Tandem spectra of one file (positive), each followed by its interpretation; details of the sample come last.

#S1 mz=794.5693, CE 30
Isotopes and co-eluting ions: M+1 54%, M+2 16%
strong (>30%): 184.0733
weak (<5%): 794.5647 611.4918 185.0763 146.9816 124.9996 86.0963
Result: Ion formula C45H81NO8P+; adduct and structure open. (p = 1.00). Elutes at 10.6 min.
Assigned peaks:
- 184.0733 C5H15NO4P+
- 794.5647 C45H81NO8P+ (precursor)

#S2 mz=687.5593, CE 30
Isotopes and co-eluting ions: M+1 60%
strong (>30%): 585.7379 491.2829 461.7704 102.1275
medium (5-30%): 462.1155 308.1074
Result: Unknown. Elutes at 11.1 min.

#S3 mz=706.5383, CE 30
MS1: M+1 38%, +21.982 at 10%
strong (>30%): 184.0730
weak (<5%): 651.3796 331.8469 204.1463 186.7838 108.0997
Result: Lipid: PC 30:0 (C38H76NO8P, [M+H]+). Sum composition; the individual chains are not resolved. Elutes at 10.5 min.
Assigned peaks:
- 184.0730 C5H15NO4P+

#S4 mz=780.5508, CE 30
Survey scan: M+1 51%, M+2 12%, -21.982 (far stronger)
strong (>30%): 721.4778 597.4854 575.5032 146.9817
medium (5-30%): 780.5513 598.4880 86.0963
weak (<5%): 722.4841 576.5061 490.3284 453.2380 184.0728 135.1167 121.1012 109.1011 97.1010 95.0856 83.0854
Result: Ion formula C42H80NNaO8P+; adduct and structure open. (p = 0.99). Elutes at 11.6 min.
Assigned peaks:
- 86.0963 C5H12N+
- 146.9817 C2H5NaO4P+
- 453.2380 C22H39NaO6P+
- 575.5032 C37H67O4+
- 721.4778 C39H71NaO8P+ (loss of C3H9N)
- 780.5513 C42H80NNaO8P+ (precursor)

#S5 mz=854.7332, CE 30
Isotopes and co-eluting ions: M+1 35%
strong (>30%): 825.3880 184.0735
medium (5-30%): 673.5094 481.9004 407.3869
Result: Unknown. Elutes at 11.9 min.

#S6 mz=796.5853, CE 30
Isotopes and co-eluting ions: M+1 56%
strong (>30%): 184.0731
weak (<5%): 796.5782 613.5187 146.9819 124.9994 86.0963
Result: Ion formula C45H83NO8P+; adduct and structure open. (p = 0.99). Elutes at 12.2 min.
Assigned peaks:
- 184.0731 C5H15NO4P+
- 796.5782 C45H83NO8P+ (precursor)

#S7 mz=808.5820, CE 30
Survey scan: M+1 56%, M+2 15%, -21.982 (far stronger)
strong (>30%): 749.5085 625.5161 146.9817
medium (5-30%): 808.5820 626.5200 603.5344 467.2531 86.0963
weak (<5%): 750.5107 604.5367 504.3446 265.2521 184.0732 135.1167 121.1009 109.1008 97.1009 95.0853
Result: Ion formula C44H84NNaO8P+; adduct and structure open. Class: Glycerophospholipids. (p = 0.95). Elutes at 13.2 min.
Assigned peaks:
- 86.0963 C5H12N+
- 146.9817 C2H5NaO4P+
- 467.2531 C23H41NaO6P+
- 603.5344 C39H71O4+
- 749.5085 C41H75NaO8P+ (loss of C3H9N)
- 808.5820 C44H84NNaO8P+ (precursor)

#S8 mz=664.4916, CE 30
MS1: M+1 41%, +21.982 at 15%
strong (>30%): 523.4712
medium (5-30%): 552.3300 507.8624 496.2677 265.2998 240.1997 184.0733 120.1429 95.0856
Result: Ion formula C35H71NO8P+; adduct and structure open. (p = 1.00). Elutes at 11.2 min.
Assigned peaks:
- 95.0856 C7H11+
- 184.0733 C5H15NO4P+
- 523.4712 C33H63O4+

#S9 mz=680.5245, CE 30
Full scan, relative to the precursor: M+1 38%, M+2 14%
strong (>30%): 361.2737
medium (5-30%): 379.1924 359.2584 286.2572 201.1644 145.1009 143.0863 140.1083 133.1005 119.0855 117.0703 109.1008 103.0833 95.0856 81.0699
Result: Likely formula C43H66O5 ([M+NH4]+, ion C43H70NO5+). (p = 1.00). Elutes at 11.4 min.
Assigned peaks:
- 81.0699 C6H9+
- 95.0856 C7H11+
- 109.1008 C8H13+
- 117.0703 C9H9+
- 119.0855 C9H11+
- 133.1005 C10H13+
- 145.1009 C11H13+
- 201.1644 C15H21+
- 359.2584 C23H35O3+
- 361.2737 C23H37O3+

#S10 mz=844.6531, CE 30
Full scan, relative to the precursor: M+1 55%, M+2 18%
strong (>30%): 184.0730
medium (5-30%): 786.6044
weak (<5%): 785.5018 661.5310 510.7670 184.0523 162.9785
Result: Not annotated. Elutes at 13.1 min.

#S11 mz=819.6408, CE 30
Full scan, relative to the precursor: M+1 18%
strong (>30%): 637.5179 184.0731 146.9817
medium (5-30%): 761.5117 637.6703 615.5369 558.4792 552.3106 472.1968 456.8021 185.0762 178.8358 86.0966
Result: No annotation. Elutes at 13.2 min.

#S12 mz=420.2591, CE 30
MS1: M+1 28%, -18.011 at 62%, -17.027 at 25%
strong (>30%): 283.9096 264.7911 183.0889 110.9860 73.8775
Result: Not annotated. Elutes at 11.1 min.

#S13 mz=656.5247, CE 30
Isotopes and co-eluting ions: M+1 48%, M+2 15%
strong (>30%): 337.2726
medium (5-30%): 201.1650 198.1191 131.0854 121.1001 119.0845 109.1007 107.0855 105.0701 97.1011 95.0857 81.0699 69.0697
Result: Ion formula C41H70NO5+; adduct and structure open. Class: Glycerolipids. (p = 1.00). Elutes at 12.5 min.
Assigned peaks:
- 69.0697 C5H9+
- 81.0699 C6H9+
- 95.0857 C7H11+
- 97.1011 C7H13+
- 105.0701 C8H9+
- 107.0855 C8H11+
- 109.1007 C8H13+
- 119.0845 C9H11+
- 121.1001 C9H13+
- 131.0854 C10H11+
- 337.2726 C21H37O3+

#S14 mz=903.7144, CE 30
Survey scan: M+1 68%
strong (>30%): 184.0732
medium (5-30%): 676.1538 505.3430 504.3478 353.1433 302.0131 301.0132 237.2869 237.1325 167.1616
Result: Not annotated. Elutes at 13.3 min.

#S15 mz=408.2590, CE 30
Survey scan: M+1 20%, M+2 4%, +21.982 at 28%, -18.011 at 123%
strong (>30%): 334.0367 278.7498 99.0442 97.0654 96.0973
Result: Unknown. Elutes at 11.2 min.

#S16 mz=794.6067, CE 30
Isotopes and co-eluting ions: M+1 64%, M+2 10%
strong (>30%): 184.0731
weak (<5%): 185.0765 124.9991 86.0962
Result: Likely formula C46H84NO7P ([M+H]+, ion C46H85NO7P+). (p = 0.96). Elutes at 13.4 min.
Assigned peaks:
- 184.0731 C5H15NO4P+

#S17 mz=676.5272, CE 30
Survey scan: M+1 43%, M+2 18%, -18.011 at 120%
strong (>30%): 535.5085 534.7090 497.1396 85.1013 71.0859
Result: Ion formula C37H75NO7P+; adduct and structure open. (p = 0.95). Elutes at 13.6 min.
Assigned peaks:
- 71.0859 C5H11+
- 85.1013 C6H13+
- 535.5085 C35H67O3+

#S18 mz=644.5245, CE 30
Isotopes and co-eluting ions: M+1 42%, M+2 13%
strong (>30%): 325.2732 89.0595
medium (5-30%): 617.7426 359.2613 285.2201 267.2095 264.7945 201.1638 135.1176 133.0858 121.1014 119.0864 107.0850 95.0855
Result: Ion formula probably C40H70NO5+. Elutes at 13.7 min.
Assigned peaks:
- 95.0855 C7H11+
- 107.0850 C8H11+
- 121.1014 C9H13+
- 201.1638 C15H21+
- 267.2095 C20H27+
- 285.2201 C20H29O+
- 325.2732 C20H37O3+

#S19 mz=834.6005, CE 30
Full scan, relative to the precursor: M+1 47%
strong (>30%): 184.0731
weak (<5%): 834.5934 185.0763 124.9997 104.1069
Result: [M+H]+ of PC 40:6, C48H84NO8P. (p = 0.98). Elutes at 12.3 min.
Assigned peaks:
- 184.0731 C5H15NO4P+
- 834.5934 C48H85NO8P+ (precursor)

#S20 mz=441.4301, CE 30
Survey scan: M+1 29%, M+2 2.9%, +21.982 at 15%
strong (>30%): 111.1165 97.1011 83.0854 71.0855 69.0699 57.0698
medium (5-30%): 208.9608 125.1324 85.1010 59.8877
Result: Ion formula C28H57O3+; adduct and structure open. (p = 0.97). Elutes at 10.5 min.
Assigned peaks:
- 57.0698 C4H9+
- 69.0699 C5H9+
- 71.0855 C5H11+
- 83.0854 C6H11+
- 85.1010 C6H13+
- 97.1011 C7H13+
- 111.1165 C8H15+
- 125.1324 C9H17+

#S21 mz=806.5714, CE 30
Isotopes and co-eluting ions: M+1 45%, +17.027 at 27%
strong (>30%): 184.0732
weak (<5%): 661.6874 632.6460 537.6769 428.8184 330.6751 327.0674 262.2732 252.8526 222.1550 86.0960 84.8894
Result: Lipid: PC 38:6 (C46H80NO8P, [M+H]+). Elutes at 10.5 min.
Assigned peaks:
- 86.0960 C5H12N+
- 184.0732 C5H15NO4P+

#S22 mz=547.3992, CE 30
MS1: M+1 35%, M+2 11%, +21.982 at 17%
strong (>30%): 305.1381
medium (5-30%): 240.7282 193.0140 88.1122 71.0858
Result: Likely formula C33H54O6 ([M+H]+, ion C33H55O6+). (p = 0.99). Elutes at 11.8 min.
Assigned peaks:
- 71.0858 C5H11+
- 305.1381 C17H21O5+
Chance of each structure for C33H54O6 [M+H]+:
- trioctyl benzene-1,2,4-tricarboxylate, CCCCCCCCOC(=O)c1ccc(C(=O)OCCCCCCCC)c(C(=O)OCCCCCCCC)c1 0.19
- Tris(2-ethylhexyl)trimellitate, CCCCC(CC)COC(=O)c1ccc(C(=O)OCC(CC)CCCC)c(C(=O)OCC(CC)CCCC)c1 0.15
- tris(6-methylheptyl) benzene-1,2,4-tricarboxylate, CC(C)CCCCCOC(=O)c1ccc(C(=O)OCCCCCC(C)C)c(C(=O)OCCCCCC(C)C)c1 0.06
- other 0.60

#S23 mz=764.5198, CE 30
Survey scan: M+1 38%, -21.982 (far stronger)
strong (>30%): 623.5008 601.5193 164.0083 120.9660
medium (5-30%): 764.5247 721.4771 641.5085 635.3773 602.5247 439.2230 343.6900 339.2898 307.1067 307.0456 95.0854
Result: Likely formula C41H76NO8P ([M+Na]+, ion C41H76NNaO8P+). Class: Glycerophospholipids. (p = 0.92). Elutes at 12.1 min.
Assigned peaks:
- 95.0854 C7H11+
- 164.0083 C2H8NNaO4P+
- 307.1067 C14H21NaO4P+
- 339.2898 C22H38NNa+•
- 439.2230 C23H36O6P+
- 601.5193 C39H69O4+
- 721.4771 C39H71NaO8P+ (loss of C2H5N)
- 764.5247 C41H76NNaO8P+ (precursor)

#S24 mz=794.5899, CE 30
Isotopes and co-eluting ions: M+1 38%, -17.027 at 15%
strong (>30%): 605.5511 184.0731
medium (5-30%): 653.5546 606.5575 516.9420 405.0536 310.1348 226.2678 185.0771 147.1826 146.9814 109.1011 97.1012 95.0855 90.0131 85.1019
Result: Ion formula C42H85NO10P+; adduct and structure open. (p = 0.99). Elutes at 13.2 min.
Assigned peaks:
- 85.1019 C6H13+
- 95.0855 C7H11+
- 97.1012 C7H13+
- 109.1011 C8H13+
- 184.0731 C5H15NO4P+

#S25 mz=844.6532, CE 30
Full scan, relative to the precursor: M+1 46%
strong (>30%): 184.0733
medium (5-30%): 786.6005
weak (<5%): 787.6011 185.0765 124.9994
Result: No annotation. Elutes at 13.3 min.

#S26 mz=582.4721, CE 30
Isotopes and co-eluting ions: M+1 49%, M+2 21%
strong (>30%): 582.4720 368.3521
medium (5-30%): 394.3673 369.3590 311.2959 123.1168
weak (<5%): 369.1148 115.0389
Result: Ion formula C34H64NO6+; adduct and structure open. (p = 0.93). Elutes at 12.0 min.
Assigned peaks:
- 115.0389 C5H7O3+
- 123.1168 C9H15+
- 368.3521 C23H46NO2+
- 394.3673 C25H48NO2+
- 582.4720 C34H64NO6+ (precursor)

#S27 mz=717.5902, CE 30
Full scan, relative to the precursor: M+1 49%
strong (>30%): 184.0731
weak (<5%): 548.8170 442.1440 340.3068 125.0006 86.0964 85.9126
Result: [M+H]+ of SM 35:1;O2, C40H81N2O6P (rule-based lipid annotation). Elutes at 11.3 min.
Assigned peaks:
- 184.0731 C5H15NO4P+

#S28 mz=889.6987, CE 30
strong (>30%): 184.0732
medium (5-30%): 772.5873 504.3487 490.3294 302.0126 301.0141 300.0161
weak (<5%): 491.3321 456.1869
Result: Unknown. Elutes at 12.4 min.

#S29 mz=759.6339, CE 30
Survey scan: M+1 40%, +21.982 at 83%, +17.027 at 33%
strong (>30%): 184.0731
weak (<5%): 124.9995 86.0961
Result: [M+H]+ of SM 38:1;O2, C43H87N2O6P. (p = 0.93). Elutes at 12.6 min.
Assigned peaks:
- 184.0731 C5H15NO4P+

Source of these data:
Organism or sample type: Caenorhabditis elegans
MS platform: Thermo Orbitrap ID-X Tribrid
Method: positive mode lipidomics, C18
Material: whole worms (day 1 adults)
Medium: NGM plates with OP50, 51 mM NaCl
Time: day 1 adult
Genotype: osm-8(dr170) mutant
This injection: sample source: C.Elegans tissue
Study: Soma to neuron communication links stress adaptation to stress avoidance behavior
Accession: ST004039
